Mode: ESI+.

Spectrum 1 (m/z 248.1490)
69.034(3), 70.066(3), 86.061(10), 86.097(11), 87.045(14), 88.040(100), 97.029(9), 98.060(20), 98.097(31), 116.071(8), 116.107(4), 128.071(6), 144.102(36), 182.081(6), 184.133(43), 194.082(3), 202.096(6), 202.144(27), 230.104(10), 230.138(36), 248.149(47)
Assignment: Likely formula C11H21NO5 ([M+H]+, ion C11H22NO5+). Class: Carboxylic acids and derivatives. Confidence 0.92. Energy setting: 27.5.
Fragment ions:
  m/z 86.061 C4H8NO+
  m/z 86.097 C5H12N+
  m/z 87.045 C4H7O2+
  m/z 88.040 C3H6NO2+
  m/z 97.029 C5H5O2+
  m/z 98.060 C5H8NO+
  m/z 98.097 C6H12N+
  m/z 116.071 C5H10NO2+
  m/z 128.071 C6H10NO2+
  m/z 144.102 C7H14NO2+
  m/z 182.081 C9H12NO3+
  m/z 184.133 C10H18NO2+
  m/z 202.144 C10H20NO3+
  m/z 230.138 C11H20NO4+
  m/z 248.149 precursor

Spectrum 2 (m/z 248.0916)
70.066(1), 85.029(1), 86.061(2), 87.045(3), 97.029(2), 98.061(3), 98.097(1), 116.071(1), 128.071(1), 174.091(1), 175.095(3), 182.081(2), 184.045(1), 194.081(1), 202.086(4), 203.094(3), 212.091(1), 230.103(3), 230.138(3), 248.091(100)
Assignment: Best ion formula, uncertain: C13H14NO4+. Confidence 0.78. Energy setting: 27.5.
Fragment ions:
  m/z 70.066 C4H8N+
  m/z 85.029 C4H5O2+
  m/z 86.061 C4H8NO+
  m/z 87.045 C4H7O2+
  m/z 97.029 C5H5O2+
  m/z 98.061 C5H8NO+
  m/z 116.071 C5H10NO2+
  m/z 128.071 C6H10NO2+
  m/z 174.091 C11H12NO+
  m/z 182.081 C9H12NO3+
  m/z 194.081 C10H12NO3+
  m/z 202.086 C12H12NO2+
  m/z 203.094 C12H13NO2+•
  m/z 248.091 precursor

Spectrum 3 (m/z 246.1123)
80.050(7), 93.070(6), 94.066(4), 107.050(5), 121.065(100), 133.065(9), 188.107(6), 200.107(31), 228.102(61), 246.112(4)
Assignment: Composition C14H16NO3+; not identified further. Confidence 1.00. Energy setting: 27.5.
Fragment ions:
  m/z 80.050 C5H6N+
  m/z 93.070 C7H9+
  m/z 107.050 C7H7O+
  m/z 121.065 C8H9O+
  m/z 133.065 C9H9O+
  m/z 188.107 C12H14NO+
  m/z 200.107 C13H14NO+
  m/z 228.102 C14H14NO2+
  m/z 246.112 precursor

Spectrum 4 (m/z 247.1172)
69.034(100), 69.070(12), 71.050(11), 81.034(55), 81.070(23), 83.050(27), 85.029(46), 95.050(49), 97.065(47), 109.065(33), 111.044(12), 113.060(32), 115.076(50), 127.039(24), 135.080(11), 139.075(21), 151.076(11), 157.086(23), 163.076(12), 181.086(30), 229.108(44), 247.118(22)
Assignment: Composition C11H19O6+; not identified further. Confidence 0.98. Energy setting: 27.5.
Fragment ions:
  m/z 69.034 C4H5O+
  m/z 69.070 C5H9+
  m/z 71.050 C4H7O+
  m/z 81.034 C5H5O+
  m/z 81.070 C6H9+
  m/z 83.050 C5H7O+
  m/z 85.029 C4H5O2+
  m/z 95.050 C6H7O+
  m/z 97.065 C6H9O+
  m/z 109.065 C7H9O+
  m/z 111.044 C6H7O2+
  m/z 113.060 C6H9O2+
  m/z 115.076 C6H11O2+
  m/z 127.039 C6H7O3+
  m/z 135.080 C9H11O+
  m/z 139.075 C8H11O2+
  m/z 151.076 C9H11O2+
  m/z 157.086 C8H13O3+
  m/z 163.076 C10H11O2+
  m/z 181.086 C10H13O3+
  m/z 229.108 C11H17O5+
  m/z 247.118 precursor

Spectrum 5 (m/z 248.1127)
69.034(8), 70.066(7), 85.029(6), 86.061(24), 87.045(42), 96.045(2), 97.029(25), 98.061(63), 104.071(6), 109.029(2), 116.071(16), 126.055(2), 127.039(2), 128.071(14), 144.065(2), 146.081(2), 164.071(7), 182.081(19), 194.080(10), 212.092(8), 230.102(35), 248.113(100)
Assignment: Composition C10H18NO6+; not identified further. Class: Carboxylic acids and derivatives. Confidence 1.00. Energy setting: 27.5.
Fragment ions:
  m/z 69.034 C4H5O+
  m/z 70.066 C4H8N+
  m/z 85.029 C4H5O2+
  m/z 86.061 C4H8NO+
  m/z 87.045 C4H7O2+
  m/z 97.029 C5H5O2+
  m/z 98.061 C5H8NO+
  m/z 104.071 C4H10NO2+
  m/z 116.071 C5H10NO2+
  m/z 128.071 C6H10NO2+
  m/z 164.071 C9H10NO2+
  m/z 182.081 C9H12NO3+
  m/z 212.092 C10H14NO4+
  m/z 230.102 C10H16NO5+
  m/z 248.113 precursor

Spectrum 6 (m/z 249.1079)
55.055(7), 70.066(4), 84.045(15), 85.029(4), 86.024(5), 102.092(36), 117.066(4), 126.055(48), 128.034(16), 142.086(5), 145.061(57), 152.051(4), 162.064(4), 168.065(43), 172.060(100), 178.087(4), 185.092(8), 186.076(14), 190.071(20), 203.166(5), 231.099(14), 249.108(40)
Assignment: Likely formula C9H16N2O6 ([M+H]+, ion C9H17N2O6+). Class: Carboxylic acids and derivatives. Confidence 0.98. Energy setting: 27.5.
Fragment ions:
  m/z 55.055 C4H7+
  m/z 70.066 C4H8N+
  m/z 84.045 C4H6NO+
  m/z 85.029 C4H5O2+
  m/z 86.024 C3H4NO2+
  m/z 102.092 C5H12NO+
  m/z 117.066 C4H9N2O2+
  m/z 126.055 C6H8NO2+
  m/z 128.034 C5H6NO3+
  m/z 142.086 C7H12NO2+
  m/z 145.061 C5H9N2O3+
  m/z 168.065 C8H10NO3+
  m/z 172.060 C7H10NO4+
  m/z 185.092 C8H13N2O3+
  m/z 186.076 C8H12NO4+
  m/z 190.071 C7H12NO5+
  m/z 231.099 C9H15N2O5+
  m/z 249.108 precursor

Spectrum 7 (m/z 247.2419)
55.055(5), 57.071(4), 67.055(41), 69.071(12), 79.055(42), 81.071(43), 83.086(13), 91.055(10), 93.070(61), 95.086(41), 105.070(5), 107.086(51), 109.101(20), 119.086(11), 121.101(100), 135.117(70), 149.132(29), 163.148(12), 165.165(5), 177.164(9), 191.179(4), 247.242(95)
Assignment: Composition C18H31+; not identified further. Confidence 1.00. Energy setting: 27.5.
Fragment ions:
  m/z 55.055 C4H7+
  m/z 57.071 C4H9+
  m/z 67.055 C5H7+
  m/z 69.071 C5H9+
  m/z 79.055 C6H7+
  m/z 81.071 C6H9+
  m/z 83.086 C6H11+
  m/z 91.055 C7H7+
  m/z 93.070 C7H9+
  m/z 95.086 C7H11+
  m/z 105.070 C8H9+
  m/z 107.086 C8H11+
  m/z 109.101 C8H13+
  m/z 119.086 C9H11+
  m/z 121.101 C9H13+
  m/z 135.117 C10H15+
  m/z 149.132 C11H17+
  m/z 163.148 C12H19+
  m/z 165.165 C12H21+
  m/z 177.164 C13H21+
  m/z 191.179 C14H23+
  m/z 247.242 precursor

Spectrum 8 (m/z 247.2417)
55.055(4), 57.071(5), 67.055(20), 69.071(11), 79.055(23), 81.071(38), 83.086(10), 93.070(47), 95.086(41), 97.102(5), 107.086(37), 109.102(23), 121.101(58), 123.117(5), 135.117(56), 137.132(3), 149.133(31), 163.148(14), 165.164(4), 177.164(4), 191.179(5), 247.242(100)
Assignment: Composition C18H31+; not identified further. Confidence 1.00. Energy setting: 27.5.
Fragment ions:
  m/z 55.055 C4H7+
  m/z 57.071 C4H9+
  m/z 67.055 C5H7+
  m/z 69.071 C5H9+
  m/z 79.055 C6H7+
  m/z 81.071 C6H9+
  m/z 83.086 C6H11+
  m/z 93.070 C7H9+
  m/z 95.086 C7H11+
  m/z 97.102 C7H13+
  m/z 107.086 C8H11+
  m/z 109.102 C8H13+
  m/z 121.101 C9H13+
  m/z 123.117 C9H15+
  m/z 135.117 C10H15+
  m/z 137.132 C10H17+
  m/z 149.133 C11H17+
  m/z 163.148 C12H19+
  m/z 165.164 C12H21+
  m/z 177.164 C13H21+
  m/z 191.179 C14H23+
  m/z 247.242 precursor

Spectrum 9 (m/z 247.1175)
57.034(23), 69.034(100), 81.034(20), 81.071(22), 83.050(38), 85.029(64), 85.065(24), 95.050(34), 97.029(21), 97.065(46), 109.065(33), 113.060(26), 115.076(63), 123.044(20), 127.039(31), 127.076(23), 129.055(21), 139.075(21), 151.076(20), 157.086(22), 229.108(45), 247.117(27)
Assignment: Composition C11H19O6+; not identified further. Confidence 0.98. Energy setting: 27.5.
Fragment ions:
  m/z 57.034 C3H5O+
  m/z 69.034 C4H5O+
  m/z 81.034 C5H5O+
  m/z 81.071 C6H9+
  m/z 83.050 C5H7O+
  m/z 85.029 C4H5O2+
  m/z 85.065 C5H9O+
  m/z 95.050 C6H7O+
  m/z 97.029 C5H5O2+
  m/z 97.065 C6H9O+
  m/z 109.065 C7H9O+
  m/z 113.060 C6H9O2+
  m/z 115.076 C6H11O2+
  m/z 123.044 C7H7O2+
  m/z 127.039 C6H7O3+
  m/z 127.076 C7H11O2+
  m/z 129.055 C6H9O3+
  m/z 139.075 C8H11O2+
  m/z 151.076 C9H11O2+
  m/z 157.086 C8H13O3+
  m/z 229.108 C11H17O5+
  m/z 247.117 precursor

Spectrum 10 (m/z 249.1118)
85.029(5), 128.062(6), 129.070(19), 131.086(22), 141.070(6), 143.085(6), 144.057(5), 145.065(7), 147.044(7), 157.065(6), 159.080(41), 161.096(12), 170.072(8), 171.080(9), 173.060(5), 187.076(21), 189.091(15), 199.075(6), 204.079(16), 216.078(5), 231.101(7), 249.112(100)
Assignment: Composition C14H17O4+; not identified further. Confidence 1.00. Energy setting: 27.5.
Fragment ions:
  m/z 85.029 C4H5O2+
  m/z 128.062 C10H8+•
  m/z 129.070 C10H9+
  m/z 131.086 C10H11+
  m/z 141.070 C11H9+
  m/z 143.085 C11H11+
  m/z 144.057 C10H8O+•
  m/z 145.065 C10H9O+
  m/z 147.044 C9H7O2+
  m/z 157.065 C11H9O+
  m/z 159.080 C11H11O+
  m/z 161.096 C11H13O+
  m/z 170.072 C12H10O+•
  m/z 171.080 C12H11O+
  m/z 173.060 C11H9O2+
  m/z 187.076 C12H11O2+
  m/z 189.091 C12H13O2+
  m/z 199.075 C13H11O2+
  m/z 204.079 C12H12O3+•
  m/z 216.078 C13H12O3+•
  m/z 231.101 C14H15O3+
  m/z 249.112 precursor

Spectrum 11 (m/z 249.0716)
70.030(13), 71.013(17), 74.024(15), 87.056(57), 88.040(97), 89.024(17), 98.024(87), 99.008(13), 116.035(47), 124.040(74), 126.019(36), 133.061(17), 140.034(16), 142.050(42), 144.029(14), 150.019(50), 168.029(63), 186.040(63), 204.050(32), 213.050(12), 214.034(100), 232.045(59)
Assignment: Likely formula C8H12N2O7 ([M+H]+, ion C8H13N2O7+). Class: Carboxylic acids and derivatives. Confidence 1.00. Energy setting: 27.5.
Fragment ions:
  m/z 70.030 C3H4NO+
  m/z 71.013 C3H3O2+
  m/z 74.024 C2H4NO2+
  m/z 87.056 C3H7N2O+
  m/z 88.040 C3H6NO2+
  m/z 89.024 C3H5O3+
  m/z 98.024 C4H4NO2+
  m/z 99.008 C4H3O3+
  m/z 116.035 C4H6NO3+
  m/z 124.040 C6H6NO2+
  m/z 126.019 C5H4NO3+
  m/z 133.061 C4H9N2O3+
  m/z 140.034 C6H6NO3+
  m/z 142.050 C6H8NO3+
  m/z 144.029 C5H6NO4+
  m/z 150.019 C7H4NO3+
  m/z 168.029 C7H6NO4+
  m/z 186.040 C7H8NO5+
  m/z 204.050 C7H10NO6+
  m/z 213.050 C8H9N2O5+
  m/z 214.034 C8H8NO6+
  m/z 232.045 C8H10NO7+
Candidates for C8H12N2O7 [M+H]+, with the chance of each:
  0.20 NC(=O)CC(NC(=O)C(O)CC(=O)O)C(=O)O (in silico)
  0.06 Aspartyl-Aspartate, NC(CC(=O)O)C(=O)NC(CC(=O)O)C(=O)O
  0.74 none of these

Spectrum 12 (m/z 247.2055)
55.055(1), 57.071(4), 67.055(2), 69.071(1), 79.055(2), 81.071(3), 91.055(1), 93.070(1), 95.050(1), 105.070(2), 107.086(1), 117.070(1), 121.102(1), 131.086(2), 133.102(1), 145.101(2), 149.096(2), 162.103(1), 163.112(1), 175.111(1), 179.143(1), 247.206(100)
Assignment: Composition C17H27O+; not identified further. Confidence 0.99. Energy setting: 27.5.
Fragment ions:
  m/z 55.055 C4H7+
  m/z 57.071 C4H9+
  m/z 67.055 C5H7+
  m/z 69.071 C5H9+
  m/z 79.055 C6H7+
  m/z 81.071 C6H9+
  m/z 91.055 C7H7+
  m/z 93.070 C7H9+
  m/z 95.050 C6H7O+
  m/z 105.070 C8H9+
  m/z 107.086 C8H11+
  m/z 117.070 C9H9+
  m/z 121.102 C9H13+
  m/z 131.086 C10H11+
  m/z 133.102 C10H13+
  m/z 145.101 C11H13+
  m/z 149.096 C10H13O+
  m/z 162.103 C11H14O+•
  m/z 163.112 C11H15O+
  m/z 175.111 C12H15O+
  m/z 179.143 C12H19O+
  m/z 247.206 precursor

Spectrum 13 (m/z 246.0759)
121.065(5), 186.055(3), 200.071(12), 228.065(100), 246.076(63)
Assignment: Likely formula C13H11NO4 ([M+H]+, ion C13H12NO4+). Confidence 0.92. Energy setting: 27.5.
Fragment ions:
  m/z 121.065 C8H9O+
  m/z 200.071 C12H10NO2+
  m/z 228.065 C13H10NO3+
  m/z 246.076 precursor

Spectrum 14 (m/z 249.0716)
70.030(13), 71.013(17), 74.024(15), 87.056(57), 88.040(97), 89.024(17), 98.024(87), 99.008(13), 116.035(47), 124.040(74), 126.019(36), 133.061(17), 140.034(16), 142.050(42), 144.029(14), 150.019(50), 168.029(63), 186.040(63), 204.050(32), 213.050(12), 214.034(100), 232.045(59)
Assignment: Likely formula C8H12N2O7 ([M+H]+, ion C8H13N2O7+). Class: Carboxylic acids and derivatives. Confidence 1.00. Energy setting: 27.5.
Fragment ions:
  m/z 70.030 C3H4NO+
  m/z 71.013 C3H3O2+
  m/z 74.024 C2H4NO2+
  m/z 87.056 C3H7N2O+
  m/z 88.040 C3H6NO2+
  m/z 89.024 C3H5O3+
  m/z 98.024 C4H4NO2+
  m/z 99.008 C4H3O3+
  m/z 116.035 C4H6NO3+
  m/z 124.040 C6H6NO2+
  m/z 126.019 C5H4NO3+
  m/z 133.061 C4H9N2O3+
  m/z 140.034 C6H6NO3+
  m/z 142.050 C6H8NO3+
  m/z 144.029 C5H6NO4+
  m/z 150.019 C7H4NO3+
  m/z 168.029 C7H6NO4+
  m/z 186.040 C7H8NO5+
  m/z 204.050 C7H10NO6+
  m/z 213.050 C8H9N2O5+
  m/z 214.034 C8H8NO6+
  m/z 232.045 C8H10NO7+
Candidates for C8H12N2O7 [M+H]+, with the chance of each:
  0.20 NC(=O)CC(NC(=O)C(O)CC(=O)O)C(=O)O (in silico)
  0.06 Aspartyl-Aspartate, NC(CC(=O)O)C(=O)NC(CC(=O)O)C(=O)O
  0.74 none of these

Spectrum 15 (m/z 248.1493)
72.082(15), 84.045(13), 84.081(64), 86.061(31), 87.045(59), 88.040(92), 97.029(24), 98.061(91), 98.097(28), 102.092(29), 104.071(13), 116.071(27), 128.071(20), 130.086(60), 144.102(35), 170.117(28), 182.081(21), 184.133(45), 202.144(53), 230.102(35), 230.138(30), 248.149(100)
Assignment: Likely formula C11H21NO5 ([M+H]+, ion C11H22NO5+). Class: Carboxylic acids and derivatives. Confidence 0.97. Energy setting: 27.5.
Fragment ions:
  m/z 72.082 C4H10N+
  m/z 84.045 C4H6NO+
  m/z 84.081 C5H10N+
  m/z 86.061 C4H8NO+
  m/z 87.045 C4H7O2+
  m/z 88.040 C3H6NO2+
  m/z 97.029 C5H5O2+
  m/z 98.061 C5H8NO+
  m/z 98.097 C6H12N+
  m/z 102.092 C5H12NO+
  m/z 104.071 C4H10NO2+
  m/z 116.071 C5H10NO2+
  m/z 128.071 C6H10NO2+
  m/z 130.086 C6H12NO2+
  m/z 144.102 C7H14NO2+
  m/z 170.117 C9H16NO2+
  m/z 182.081 C9H12NO3+
  m/z 184.133 C10H18NO2+
  m/z 202.144 C10H20NO3+
  m/z 230.138 C11H20NO4+
  m/z 248.149 precursor

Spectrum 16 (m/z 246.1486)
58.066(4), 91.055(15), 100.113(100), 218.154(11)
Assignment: Likely formula C15H19NO2 ([M+H]+, ion C15H20NO2+). Confidence 0.91. Energy setting: 27.5.
Fragment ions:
  m/z 91.055 C7H7+
  m/z 100.113 C6H14N+
  m/z 218.154 C14H20NO+

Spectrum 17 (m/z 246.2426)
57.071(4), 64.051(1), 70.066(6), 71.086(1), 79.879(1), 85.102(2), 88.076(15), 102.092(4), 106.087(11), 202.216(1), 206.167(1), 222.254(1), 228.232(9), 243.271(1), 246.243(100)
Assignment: Composition C14H32NO2+; not identified further. Confidence 1.00. Energy setting: 27.5.
Fragment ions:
  m/z 57.071 C4H9+
  m/z 71.086 C5H11+
  m/z 85.102 C6H13+
  m/z 202.216 C12H28NO+
  m/z 228.232 C14H30NO+
  m/z 246.243 precursor

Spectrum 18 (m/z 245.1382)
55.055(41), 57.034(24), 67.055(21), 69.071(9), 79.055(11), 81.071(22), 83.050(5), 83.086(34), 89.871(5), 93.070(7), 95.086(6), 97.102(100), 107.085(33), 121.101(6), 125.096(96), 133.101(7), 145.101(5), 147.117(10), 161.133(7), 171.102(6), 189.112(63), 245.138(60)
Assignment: Composition C12H21O5+; not identified further. Confidence 1.00. Energy setting: 27.5.
Fragment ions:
  m/z 55.055 C4H7+
  m/z 57.034 C3H5O+
  m/z 67.055 C5H7+
  m/z 69.071 C5H9+
  m/z 79.055 C6H7+
  m/z 81.071 C6H9+
  m/z 83.050 C5H7O+
  m/z 83.086 C6H11+
  m/z 93.070 C7H9+
  m/z 95.086 C7H11+
  m/z 97.102 C7H13+
  m/z 107.085 C8H11+
  m/z 121.101 C9H13+
  m/z 125.096 C8H13O+
  m/z 133.101 C10H13+
  m/z 145.101 C11H13+
  m/z 147.117 C11H15+
  m/z 171.102 C9H15O3+
  m/z 189.112 C9H17O4+
  m/z 245.138 precursor

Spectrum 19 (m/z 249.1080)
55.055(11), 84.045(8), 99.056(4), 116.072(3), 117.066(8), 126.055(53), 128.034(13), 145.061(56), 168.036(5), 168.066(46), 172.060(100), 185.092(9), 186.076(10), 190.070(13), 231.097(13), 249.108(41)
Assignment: Likely formula C9H16N2O6 ([M+H]+, ion C9H17N2O6+). Class: Carboxylic acids and derivatives. Confidence 0.98. Energy setting: 27.5.
Fragment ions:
  m/z 55.055 C4H7+
  m/z 84.045 C4H6NO+
  m/z 99.056 C4H7N2O+
  m/z 117.066 C4H9N2O2+
  m/z 126.055 C6H8NO2+
  m/z 128.034 C5H6NO3+
  m/z 145.061 C5H9N2O3+
  m/z 168.066 C8H10NO3+
  m/z 172.060 C7H10NO4+
  m/z 185.092 C8H13N2O3+
  m/z 186.076 C8H12NO4+
  m/z 190.070 C7H12NO5+
  m/z 231.097 C9H15N2O5+
  m/z 249.108 precursor

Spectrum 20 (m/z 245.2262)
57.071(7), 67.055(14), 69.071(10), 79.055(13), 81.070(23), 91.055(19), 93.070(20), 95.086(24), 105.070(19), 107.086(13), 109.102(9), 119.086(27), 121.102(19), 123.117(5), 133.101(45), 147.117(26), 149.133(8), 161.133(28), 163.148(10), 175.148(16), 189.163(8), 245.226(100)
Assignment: Composition C18H29+; not identified further. Confidence 1.00. Energy setting: 27.5.
Fragment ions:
  m/z 67.055 C5H7+
  m/z 69.071 C5H9+
  m/z 79.055 C6H7+
  m/z 81.070 C6H9+
  m/z 91.055 C7H7+
  m/z 93.070 C7H9+
  m/z 95.086 C7H11+
  m/z 105.070 C8H9+
  m/z 107.086 C8H11+
  m/z 109.102 C8H13+
  m/z 119.086 C9H11+
  m/z 121.102 C9H13+
  m/z 123.117 C9H15+
  m/z 133.101 C10H13+
  m/z 147.117 C11H15+
  m/z 149.133 C11H17+
  m/z 161.133 C12H17+
  m/z 163.148 C12H19+
  m/z 175.148 C13H19+
  m/z 189.163 C14H21+
  m/z 245.226 precursor

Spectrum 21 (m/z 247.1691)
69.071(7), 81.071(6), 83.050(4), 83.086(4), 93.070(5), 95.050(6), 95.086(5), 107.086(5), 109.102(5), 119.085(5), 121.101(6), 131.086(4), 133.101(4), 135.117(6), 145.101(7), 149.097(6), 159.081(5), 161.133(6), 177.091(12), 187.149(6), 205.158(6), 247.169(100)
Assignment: Composition C16H23O2+; not identified further. Confidence 1.00. Energy setting: 27.5.
Fragment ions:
  m/z 69.071 C5H9+
  m/z 81.071 C6H9+
  m/z 83.050 C5H7O+
  m/z 83.086 C6H11+
  m/z 93.070 C7H9+
  m/z 95.050 C6H7O+
  m/z 95.086 C7H11+
  m/z 107.086 C8H11+
  m/z 109.102 C8H13+
  m/z 119.085 C9H11+
  m/z 121.101 C9H13+
  m/z 131.086 C10H11+
  m/z 133.101 C10H13+
  m/z 135.117 C10H15+
  m/z 145.101 C11H13+
  m/z 149.097 C10H13O+
  m/z 159.081 C11H11O+
  m/z 161.133 C12H17+
  m/z 177.091 C11H13O2+
  m/z 187.149 C14H19+
  m/z 205.158 C14H21O+
  m/z 247.169 precursor

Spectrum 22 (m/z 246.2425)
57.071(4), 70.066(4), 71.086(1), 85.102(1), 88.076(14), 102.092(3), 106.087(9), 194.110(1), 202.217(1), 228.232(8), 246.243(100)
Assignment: Composition C14H32NO2+; not identified further. Confidence 1.00. Energy setting: 27.5.
Fragment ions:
  m/z 57.071 C4H9+
  m/z 71.086 C5H11+
  m/z 85.102 C6H13+
  m/z 202.217 C12H28NO+
  m/z 228.232 C14H30NO+
  m/z 246.243 precursor

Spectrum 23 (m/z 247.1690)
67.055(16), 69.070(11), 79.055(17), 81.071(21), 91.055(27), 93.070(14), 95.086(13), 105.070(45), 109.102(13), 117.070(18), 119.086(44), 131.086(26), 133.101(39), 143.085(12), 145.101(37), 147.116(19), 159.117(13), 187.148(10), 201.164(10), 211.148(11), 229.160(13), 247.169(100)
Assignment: Composition C16H23O2+; not identified further. Confidence 1.00. Energy setting: 27.5.
Fragment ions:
  m/z 67.055 C5H7+
  m/z 69.070 C5H9+
  m/z 79.055 C6H7+
  m/z 81.071 C6H9+
  m/z 91.055 C7H7+
  m/z 93.070 C7H9+
  m/z 95.086 C7H11+
  m/z 105.070 C8H9+
  m/z 109.102 C8H13+
  m/z 117.070 C9H9+
  m/z 119.086 C9H11+
  m/z 131.086 C10H11+
  m/z 133.101 C10H13+
  m/z 143.085 C11H11+
  m/z 145.101 C11H13+
  m/z 147.116 C11H15+
  m/z 159.117 C12H15+
  m/z 187.148 C14H19+
  m/z 201.164 C15H21+
  m/z 211.148 C16H19+
  m/z 229.160 C16H21O+
  m/z 247.169 precursor

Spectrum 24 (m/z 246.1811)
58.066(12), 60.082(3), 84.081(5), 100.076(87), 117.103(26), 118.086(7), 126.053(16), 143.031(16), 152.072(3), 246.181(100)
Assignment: Composition C11H24N3O3+; not identified further. Class: Carboxylic acids and derivatives. Confidence 1.00. Energy setting: 27.5.
Fragment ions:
  m/z 58.066 C3H8N+
  m/z 84.081 C5H10N+
  m/z 100.076 C5H10NO+
  m/z 117.103 C5H13N2O+
  m/z 118.086 C5H12NO2+
  m/z 246.181 precursor
Candidates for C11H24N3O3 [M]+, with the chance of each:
  0.22 C[N+](C)(C)CC(=O)NCCCCC(N)C(=O)O
  0.12 C[N+](C)(C)CC(=O)NC(CCCCN)C(=O)O (in silico)
  0.66 none of these

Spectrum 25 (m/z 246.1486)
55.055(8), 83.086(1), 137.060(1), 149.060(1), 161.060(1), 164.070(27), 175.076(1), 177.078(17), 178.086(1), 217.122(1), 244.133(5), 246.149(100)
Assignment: Composition C15H20NO2+; not identified further. Confidence 0.99. Energy setting: 27.5.
Fragment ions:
  m/z 55.055 C4H7+
  m/z 83.086 C6H11+
  m/z 137.060 C8H9O2+
  m/z 161.060 C10H9O2+
  m/z 164.070 C9H10NO2+
  m/z 175.076 C11H11O2+
  m/z 177.078 C10H11NO2+•
  m/z 246.149 precursor

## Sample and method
Study organism: Coptis chinensis
MS platform: Q Exactive
Study: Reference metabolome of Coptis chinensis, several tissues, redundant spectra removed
